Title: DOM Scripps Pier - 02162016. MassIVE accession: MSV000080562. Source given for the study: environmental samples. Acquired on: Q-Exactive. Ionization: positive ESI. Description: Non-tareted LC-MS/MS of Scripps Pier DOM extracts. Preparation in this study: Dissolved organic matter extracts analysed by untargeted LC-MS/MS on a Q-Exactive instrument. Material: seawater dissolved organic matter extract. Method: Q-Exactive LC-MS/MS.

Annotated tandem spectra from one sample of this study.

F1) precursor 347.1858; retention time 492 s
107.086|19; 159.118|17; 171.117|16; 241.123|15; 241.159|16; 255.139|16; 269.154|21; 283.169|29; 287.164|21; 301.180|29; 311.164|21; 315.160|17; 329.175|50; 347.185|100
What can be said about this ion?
Ion formula C20H27O5+; adduct and structure open.
Assigned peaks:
  107.086 = C8H11+
  159.118 = C12H15+ loss of C8H12O5
  171.117 = C13H15+ loss of C7H12O5
  241.123 = C16H17O2+ loss of C4H10O3
  241.159 = C17H21O+ loss of C3H6O4
  255.139 = C17H19O2+ loss of C3H8O3
  269.154 = C18H21O2+ loss of C2H6O3
  283.169 = C19H23O2+ loss of CH2O2 + H2O
  287.164 = C18H23O3+ loss of C2H4O2
  301.180 = C19H25O3+ loss of CH2O2
  311.164 = C20H23O3+ loss of 2 H2O
  315.160 = C19H23O4+ loss of CH4O
  329.175 = C20H25O4+ loss of H2O
  347.185 = C20H27O5+ (precursor)

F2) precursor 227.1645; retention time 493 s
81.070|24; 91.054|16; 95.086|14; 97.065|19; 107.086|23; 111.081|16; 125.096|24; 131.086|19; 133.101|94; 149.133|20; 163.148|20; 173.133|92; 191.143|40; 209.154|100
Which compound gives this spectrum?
Ion formula C13H23O3+; adduct and structure open.
Assigned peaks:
  81.070 = C6H9+ loss of C7H14O3
  91.054 = C7H7+ loss of C6H16O3
  95.086 = C7H11+ loss of C6H12O3
  97.065 = C6H9O+ loss of C7H14O2
  107.086 = C8H11+ loss of C5H12O3
  111.081 = C7H11O+ loss of C6H12O2
  125.096 = C8H13O+ loss of C5H10O2
  131.086 = C10H11+ loss of C3H12O3
  133.101 = C10H13+ loss of C3H10O3
  149.133 = C11H17+ loss of C2H6O3
  163.148 = C12H19+ loss of CH2O2 + H2O
  173.133 = C13H17+ loss of 3 H2O
  191.143 = C13H19O+ loss of 2 H2O
  209.154 = C13H21O2+ loss of H2O

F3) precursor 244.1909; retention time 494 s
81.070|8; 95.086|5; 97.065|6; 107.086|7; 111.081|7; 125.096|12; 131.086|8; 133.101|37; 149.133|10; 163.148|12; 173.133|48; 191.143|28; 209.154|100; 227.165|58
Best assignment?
Ion formula C13H26NO3+; adduct and structure open.
Assigned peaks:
  81.070 = C6H9+ loss of C7H17NO3
  95.086 = C7H11+ loss of C6H15NO3
  97.065 = C6H9O+ loss of C7H17NO2
  107.086 = C8H11+ loss of C5H15NO3
  111.081 = C7H11O+ loss of C6H15NO2
  125.096 = C8H13O+ loss of C5H13NO2
  131.086 = C10H11+ loss of C3H15NO3
  133.101 = C10H13+ loss of C3H13NO3
  149.133 = C11H17+ loss of C2H9NO3
  163.148 = C12H19+ loss of CH7NO3
  173.133 = C13H17+ loss of H9NO3
  191.143 = C13H19O+ loss of 2 H2O + NH3
  209.154 = C13H21O2+ loss of H2O + NH3
  227.165 = C13H23O3+ loss of NH3

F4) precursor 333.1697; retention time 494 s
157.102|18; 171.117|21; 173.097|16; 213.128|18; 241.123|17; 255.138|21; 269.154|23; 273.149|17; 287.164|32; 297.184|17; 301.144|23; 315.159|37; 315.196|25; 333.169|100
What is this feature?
Ion formula C19H25O5+; adduct and structure open.
Assigned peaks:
  157.102 = C12H13+ loss of C7H12O5
  171.117 = C13H15+ loss of C6H10O5
  173.097 = C12H13O+ loss of C7H12O4
  213.128 = C15H17O+ loss of C4H8O4
  241.123 = C16H17O2+ loss of C3H8O3
  255.138 = C17H19O2+ loss of C2H6O3
  269.154 = C18H21O2+ loss of CH2O2 + H2O
  273.149 = C17H21O3+ loss of C2H4O2
  287.164 = C18H23O3+ loss of CH2O2
  301.144 = C18H21O4+ loss of CH4O
  315.159 = C19H23O4+ loss of H2O
  333.169 = C19H25O5+ (precursor)

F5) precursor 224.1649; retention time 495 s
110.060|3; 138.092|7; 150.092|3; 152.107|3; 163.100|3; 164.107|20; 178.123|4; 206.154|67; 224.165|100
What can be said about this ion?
Ion C13H22NO2+, likely [M+H]+ of C13H21NO2; structure open.
Assigned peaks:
  138.092 = C8H12NO+ loss of C5H10O
  150.092 = C9H12NO+ loss of C4H10O
  152.107 = C9H14NO+ loss of C4H8O
  164.107 = C10H14NO+ loss of C3H8O
  178.123 = C11H16NO+ loss of C2H6O
  206.154 = C13H20NO+ loss of H2O
  224.165 = C13H22NO2+ (precursor)

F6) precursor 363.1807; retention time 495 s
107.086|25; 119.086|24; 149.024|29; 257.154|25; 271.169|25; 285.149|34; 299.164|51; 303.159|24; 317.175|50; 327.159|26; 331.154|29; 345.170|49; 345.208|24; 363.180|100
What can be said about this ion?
Ion C20H27O6+, likely [M+H]+ of C20H26O6; structure open.
Assigned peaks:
  107.086 = C8H11+
  119.086 = C9H11+
  149.024 = C8H5O3+
  257.154 = C17H21O2+ loss of C3H6O4
  271.169 = C18H23O2+ loss of C2H4O4
  285.149 = C18H21O3+ loss of C2H6O3
  299.164 = C19H23O3+ loss of CH2O2 + H2O
  303.159 = C18H23O4+ loss of C2H4O2
  317.175 = C19H25O4+ loss of CH2O2
  327.159 = C20H23O4+ loss of 2 H2O
  331.154 = C19H23O5+ loss of CH4O
  345.170 = C20H25O5+ loss of H2O
  363.180 = C20H27O6+ (precursor)

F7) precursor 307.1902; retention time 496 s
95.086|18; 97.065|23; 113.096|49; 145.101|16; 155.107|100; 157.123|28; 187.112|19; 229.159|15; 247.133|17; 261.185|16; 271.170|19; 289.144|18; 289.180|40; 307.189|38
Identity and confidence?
Ion formula C18H27O4+; adduct and structure open.
Assigned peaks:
  95.086 = C7H11+
  97.065 = C6H9O+
  113.096 = C7H13O+ loss of C11H14O3
  145.101 = C11H13+ loss of C7H14O4
  155.107 = C9H15O2+ loss of C9H12O2
  157.123 = C9H17O2+ loss of C9H10O2
  187.112 = C13H15O+ loss of C5H12O3
  229.159 = C16H21O+ loss of C2H6O3
  247.133 = C15H19O3+ loss of C3H8O
  261.185 = C17H25O2+ loss of CH2O2
  271.170 = C18H23O2+ loss of 2 H2O
  289.180 = C18H25O3+ loss of H2O
  307.189 = C18H27O4+ (precursor)

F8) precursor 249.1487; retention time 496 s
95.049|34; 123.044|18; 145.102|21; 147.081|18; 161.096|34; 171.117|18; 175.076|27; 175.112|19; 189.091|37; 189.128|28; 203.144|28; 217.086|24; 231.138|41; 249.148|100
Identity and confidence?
Ion C15H21O3+, likely [M+H]+ of C15H20O3; structure open.
Assigned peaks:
  95.049 = C6H7O+ loss of C9H14O2
  123.044 = C7H7O2+ loss of C8H14O
  145.102 = C11H13+ loss of C4H8O3
  147.081 = C10H11O+ loss of C5H10O2
  161.096 = C11H13O+ loss of C4H8O2
  171.117 = C13H15+ loss of C2H6O3
  175.076 = C11H11O2+ loss of C4H10O
  175.112 = C12H15O+ loss of C3H6O2
  189.091 = C12H13O2+ loss of C3H8O
  189.128 = C13H17O+ loss of C2H4O2
  203.144 = C14H19O+ loss of CH2O2
  231.138 = C15H19O2+ loss of H2O
  249.148 = C15H21O3+ (precursor)

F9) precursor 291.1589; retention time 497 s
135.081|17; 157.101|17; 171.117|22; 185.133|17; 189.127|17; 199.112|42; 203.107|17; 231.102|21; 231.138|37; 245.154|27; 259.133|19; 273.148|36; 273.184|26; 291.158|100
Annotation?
Ion formula C17H23O4+; adduct and structure open.
Assigned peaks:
  135.081 = C9H11O+ loss of C8H12O3
  157.101 = C12H13+ loss of C5H10O4
  171.117 = C13H15+ loss of C4H8O4
  185.133 = C14H17+ loss of C3H6O4
  189.127 = C13H17O+ loss of C4H6O3
  199.112 = C14H15O+ loss of C3H8O3
  203.107 = C13H15O2+ loss of C4H8O2
  231.102 = C14H15O3+ loss of C3H8O
  231.138 = C15H19O2+ loss of C2H4O2
  245.154 = C16H21O2+ loss of CH2O2
  259.133 = C16H19O3+ loss of CH4O
  273.148 = C17H21O3+ loss of H2O
  291.158 = C17H23O4+ (precursor)

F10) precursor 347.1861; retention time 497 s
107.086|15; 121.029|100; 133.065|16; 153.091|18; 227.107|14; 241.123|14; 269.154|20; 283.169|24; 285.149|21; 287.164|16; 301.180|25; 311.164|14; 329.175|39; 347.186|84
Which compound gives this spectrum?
Ion formula C20H27O5+; adduct and structure open.
Assigned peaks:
  107.086 = C8H11+
  121.029 = C7H5O2+
  133.065 = C9H9O+
  153.091 = C9H13O2+ loss of C11H14O3
  227.107 = C15H15O2+ loss of C5H12O3
  241.123 = C16H17O2+ loss of C4H10O3
  269.154 = C18H21O2+ loss of C2H6O3
  283.169 = C19H23O2+ loss of CH2O2 + H2O
  285.149 = C18H21O3+ loss of C2H6O2
  287.164 = C18H23O3+ loss of C2H4O2
  301.180 = C19H25O3+ loss of CH2O2
  311.164 = C20H23O3+ loss of 2 H2O
  329.175 = C20H25O4+ loss of H2O
  347.186 = C20H27O5+ (precursor)

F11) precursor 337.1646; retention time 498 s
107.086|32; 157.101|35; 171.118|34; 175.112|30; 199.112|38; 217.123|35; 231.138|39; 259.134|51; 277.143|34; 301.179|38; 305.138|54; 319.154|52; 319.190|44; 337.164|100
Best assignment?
Ion C18H25O6+, likely [M+H]+ of C18H24O6; structure open.
Assigned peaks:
  107.086 = C8H11+
  157.101 = C12H13+ loss of C6H12O6
  171.118 = C13H15+ loss of C5H10O6
  175.112 = C12H15O+ loss of C6H10O5
  199.112 = C14H15O+ loss of C4H10O5
  217.123 = C14H17O2+ loss of C4H8O4
  231.138 = C15H19O2+ loss of C3H6O4
  259.134 = C16H19O3+ loss of C2H6O3
  277.143 = C16H21O4+ loss of C2H4O2
  305.138 = C17H21O5+ loss of CH4O
  319.154 = C18H23O5+ loss of H2O
  337.164 = C18H25O6+ (precursor)
Possible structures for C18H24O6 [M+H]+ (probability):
  10% COC(=O)C12CC3(C)CC(C=C(C)C(=O)O)(CC(C(=O)O)(C3)C1)C2
  5% COC1OC(=O)C=C2C3(C)CCCC(C)(C(C)=O)C3C(O)C3OC213
  4% COC(=O)C=C1C2(C)CCCC3(C)C(=O)OC(C32)C2OC12C(C)O (in silico)
  3% COC(=O)C1C2C(=O)OC34CC(C)CCC23C(C)(C)C1(C)C(=O)O4
  78% other

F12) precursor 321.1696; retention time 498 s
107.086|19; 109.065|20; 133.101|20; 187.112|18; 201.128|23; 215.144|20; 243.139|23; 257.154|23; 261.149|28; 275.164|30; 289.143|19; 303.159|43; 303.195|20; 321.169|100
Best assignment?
Ion C18H25O5+, likely [M+H]+ of C18H24O5; structure open.
Assigned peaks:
  107.086 = C8H11+
  109.065 = C7H9O+
  133.101 = C10H13+ loss of C8H12O5
  187.112 = C13H15O+ loss of C5H10O4
  201.128 = C14H17O+ loss of C4H8O4
  215.144 = C15H19O+ loss of C3H6O4
  243.139 = C16H19O2+ loss of C2H6O3
  257.154 = C17H21O2+ loss of CH2O2 + H2O
  261.149 = C16H21O3+ loss of C2H4O2
  275.164 = C17H23O3+ loss of CH2O2
  289.143 = C17H21O4+ loss of CH4O
  303.159 = C18H23O4+ loss of H2O
  321.169 = C18H25O5+ (precursor)

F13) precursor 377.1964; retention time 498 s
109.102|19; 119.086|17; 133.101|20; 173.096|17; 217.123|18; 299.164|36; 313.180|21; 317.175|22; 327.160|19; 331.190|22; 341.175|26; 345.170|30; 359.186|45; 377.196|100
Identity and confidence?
Ion formula C21H29O6+; adduct and structure open.
Assigned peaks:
  109.102 = C8H13+
  119.086 = C9H11+
  133.101 = C10H13+
  173.096 = C12H13O+
  217.123 = C14H17O2+ loss of C7H12O4
  299.164 = C19H23O3+ loss of C2H6O3
  313.180 = C20H25O3+ loss of CH2O2 + H2O
  317.175 = C19H25O4+ loss of C2H4O2
  327.160 = C20H23O4+ loss of CH6O2
  331.190 = C20H27O4+ loss of CH2O2
  341.175 = C21H25O4+ loss of 2 H2O
  345.170 = C20H25O5+ loss of CH4O
  359.186 = C21H27O5+ loss of H2O
  377.196 = C21H29O6+ (precursor)

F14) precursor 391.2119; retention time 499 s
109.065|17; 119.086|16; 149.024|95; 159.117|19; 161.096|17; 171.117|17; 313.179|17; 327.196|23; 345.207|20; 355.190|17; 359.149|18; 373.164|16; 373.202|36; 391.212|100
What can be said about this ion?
Ion formula C22H31O6+; adduct and structure open.
Assigned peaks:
  109.065 = C7H9O+
  119.086 = C9H11+
  149.024 = C8H5O3+
  159.117 = C12H15+
  161.096 = C11H13O+
  171.117 = C13H15+
  313.179 = C20H25O3+ loss of C2H6O3
  327.196 = C21H27O3+ loss of CH2O2 + H2O
  345.207 = C21H29O4+ loss of CH2O2
  355.190 = C22H27O4+ loss of 2 H2O
  373.202 = C22H29O5+ loss of H2O
  391.212 = C22H31O6+ (precursor)

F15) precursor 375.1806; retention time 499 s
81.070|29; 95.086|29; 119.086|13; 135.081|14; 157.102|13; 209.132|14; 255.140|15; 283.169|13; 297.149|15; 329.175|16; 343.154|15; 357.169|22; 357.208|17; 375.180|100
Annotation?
Ion formula C21H27O6+; adduct and structure open.
Assigned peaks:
  81.070 = C6H9+
  95.086 = C7H11+
  119.086 = C9H11+
  135.081 = C9H11O+
  157.102 = C12H13+
  209.132 = C16H17+ loss of C5H10O6
  283.169 = C19H23O2+ loss of C2H4O4
  297.149 = C19H21O3+ loss of C2H6O3
  329.175 = C20H25O4+ loss of CH2O2
  343.154 = C20H23O5+ loss of CH4O
  357.169 = C21H25O5+ loss of H2O
  375.180 = C21H27O6+ (precursor)

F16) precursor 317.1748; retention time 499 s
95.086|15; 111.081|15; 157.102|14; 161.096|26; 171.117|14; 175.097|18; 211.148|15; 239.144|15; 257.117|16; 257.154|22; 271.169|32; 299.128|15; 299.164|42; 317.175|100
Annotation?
Ion formula C19H25O4+; adduct and structure open.
Assigned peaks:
  95.086 = C7H11+
  111.081 = C7H11O+
  157.102 = C12H13+ loss of C7H12O4
  161.096 = C11H13O+ loss of C8H12O3
  171.117 = C13H15+ loss of C6H10O4
  175.097 = C8H15O4+ loss of C11H10
  211.148 = C16H19+ loss of C3H6O4
  239.144 = C17H19O+ loss of C2H6O3
  257.117 = C16H17O3+ loss of C3H8O
  257.154 = C17H21O2+ loss of C2H4O2
  271.169 = C18H23O2+ loss of CH2O2
  299.164 = C19H23O3+ loss of H2O
  317.175 = C19H25O4+ (precursor)

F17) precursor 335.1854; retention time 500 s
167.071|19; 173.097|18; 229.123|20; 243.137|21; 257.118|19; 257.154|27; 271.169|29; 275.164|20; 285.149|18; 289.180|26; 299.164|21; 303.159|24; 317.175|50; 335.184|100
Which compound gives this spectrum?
Ion formula C19H27O5+; adduct and structure open.
Assigned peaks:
  167.071 = C9H11O3+ loss of C10H16O2
  173.097 = C12H13O+ loss of C7H14O4
  229.123 = C15H17O2+ loss of C4H10O3
  243.137 = C16H19O2+ loss of C3H8O3
  257.118 = C16H17O3+ loss of C3H10O2
  257.154 = C17H21O2+ loss of C2H6O3
  271.169 = C18H23O2+ loss of CH2O2 + H2O
  275.164 = C17H23O3+ loss of C2H4O2
  285.149 = C18H21O3+ loss of CH6O2
  289.180 = C18H25O3+ loss of CH2O2
  299.164 = C19H23O3+ loss of 2 H2O
  303.159 = C18H23O4+ loss of CH4O
  317.175 = C19H25O4+ loss of H2O
  335.184 = C19H27O5+ (precursor)

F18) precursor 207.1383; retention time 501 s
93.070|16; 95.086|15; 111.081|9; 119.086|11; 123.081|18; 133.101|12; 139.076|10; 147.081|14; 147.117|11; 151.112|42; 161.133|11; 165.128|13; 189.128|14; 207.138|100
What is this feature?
Ion formula C13H19O2+; adduct and structure open.
Assigned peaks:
  93.070 = C7H9+ loss of C6H10O2
  95.086 = C7H11+ loss of C6H8O2
  111.081 = C7H11O+ loss of C6H8O
  119.086 = C9H11+ loss of C4H8O2
  123.081 = C8H11O+ loss of C5H8O
  133.101 = C10H13+ loss of C3H6O2
  139.076 = C8H11O2+ loss of C5H8
  147.081 = C10H11O+ loss of C3H8O
  147.117 = C11H15+ loss of C2H4O2
  151.112 = C10H15O+ loss of C3H4O
  161.133 = C12H17+ loss of CH2O2
  165.128 = C11H17O+ loss of C2H2O
  189.128 = C13H17O+ loss of H2O
  207.138 = C13H19O2+ (precursor)

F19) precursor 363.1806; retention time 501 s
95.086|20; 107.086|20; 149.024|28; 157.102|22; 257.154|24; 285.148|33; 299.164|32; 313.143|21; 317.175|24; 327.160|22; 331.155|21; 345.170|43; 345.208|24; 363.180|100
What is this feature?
Ion C20H27O6+, likely [M+H]+ of C20H26O6; structure open.
Assigned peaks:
  95.086 = C7H11+
  107.086 = C8H11+
  149.024 = C8H5O3+
  157.102 = C12H13+
  257.154 = C17H21O2+ loss of C3H6O4
  285.148 = C18H21O3+ loss of C2H6O3
  299.164 = C19H23O3+ loss of CH2O2 + H2O
  313.143 = C19H21O4+ loss of CH6O2
  317.175 = C19H25O4+ loss of CH2O2
  327.160 = C20H23O4+ loss of 2 H2O
  331.155 = C19H23O5+ loss of CH4O
  345.170 = C20H25O5+ loss of H2O
  363.180 = C20H27O6+ (precursor)

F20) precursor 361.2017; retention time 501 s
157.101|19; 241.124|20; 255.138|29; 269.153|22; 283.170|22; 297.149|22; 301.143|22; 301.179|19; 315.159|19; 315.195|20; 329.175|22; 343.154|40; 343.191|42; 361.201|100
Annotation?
Ion formula C21H29O5+; adduct and structure open.
Assigned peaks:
  157.101 = C12H13+
  241.124 = C16H17O2+ loss of C5H12O3
  255.138 = C17H19O2+ loss of C4H10O3
  269.153 = C18H21O2+ loss of C3H8O3
  283.170 = C19H23O2+ loss of C2H6O3
  297.149 = C19H21O3+ loss of C2H8O2
  301.179 = C19H25O3+ loss of C2H4O2
  315.159 = C19H23O4+ loss of C2H6O
  315.195 = C20H27O3+ loss of CH2O2
  329.175 = C20H25O4+ loss of CH4O
  343.191 = C21H27O4+ loss of H2O
  361.201 = C21H29O5+ (precursor)
